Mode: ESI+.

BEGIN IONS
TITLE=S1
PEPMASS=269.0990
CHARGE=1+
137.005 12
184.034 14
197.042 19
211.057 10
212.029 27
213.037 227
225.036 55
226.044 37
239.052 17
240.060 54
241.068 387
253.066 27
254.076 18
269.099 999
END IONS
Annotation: [M+H]+ of 2,4-Diethyl-thioxanthen-9-one (C17H16OS); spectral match. CCc1cc(CC)c2sc3ccccc3c(=O)c2c1. Retention time: 1.1 min.
Assigned peaks: 269.099 = C17H17OS+ precursor; 241.068 = C15H13OS+ (C2H4 lost); 240.060 = C15H12OS+•; 239.052 = C15H11OS+ (C2H6 lost); 225.036 = C14H9OS+ (C3H8 lost); 213.037 = C13H9OS+ (C4H8 lost); 211.057 = C14H11S+ (C3H6O lost); 197.042 = C13H9S+ (C4H8O lost); 137.005 = C7H5OS+ (C10H12 lost)

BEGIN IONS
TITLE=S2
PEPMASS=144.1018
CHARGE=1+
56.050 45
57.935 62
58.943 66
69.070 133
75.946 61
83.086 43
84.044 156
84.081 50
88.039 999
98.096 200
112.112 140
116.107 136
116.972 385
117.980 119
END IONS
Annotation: The ion is C7H14NO2+. Likely class: Carboxylic acids and derivatives. Retention time: 1.1 min.
Assigned peaks: 116.107 = C6H14NO+ (CO lost); 98.096 = C6H12N+ (CH2O2 lost); 88.039 = C3H6NO2+ (C4H8 lost); 84.081 = C5H10N+ (C2H4O2 lost); 84.044 = C4H6NO+ (C3H8O lost); 83.086 = C6H11+ (CH3NO2 lost); 69.070 = C5H9+ (C2H5NO2 lost); 56.050 = C3H6N+ (C4H8O2 lost)

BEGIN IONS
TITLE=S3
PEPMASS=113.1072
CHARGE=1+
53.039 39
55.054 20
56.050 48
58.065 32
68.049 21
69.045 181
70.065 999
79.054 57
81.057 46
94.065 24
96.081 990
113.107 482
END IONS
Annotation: C6H13N2+; most likely C6H12N2 as [M+H]+. No structure assigned. Retention time: 1.5 min.
Assigned peaks: 113.107 = C6H13N2+ precursor; 96.081 = C6H10N+ (NH3 lost); 70.065 = C4H8N+ (C2H5N lost); 69.045 = C3H5N2+ (C3H8 lost); 56.050 = C3H6N+ (C3H7N lost)
Structure candidates for C6H12N2 [M+H]+, most likely first: 0.06 2,4,5-trimethyl-2,3-dihydro-1H-imidazole, CC1=C(C)NC(C)N1; 0.06 5,6-dimethyl-1,2,3,6-tetrahydropyrazine, CC1=NCCNC1C; 0.88 not listed

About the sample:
Acquired on: Q Exactive
Run type: blank
Study: BAAT knockout mouse metabolome
Tags: Mouse, bile acid, BAAT
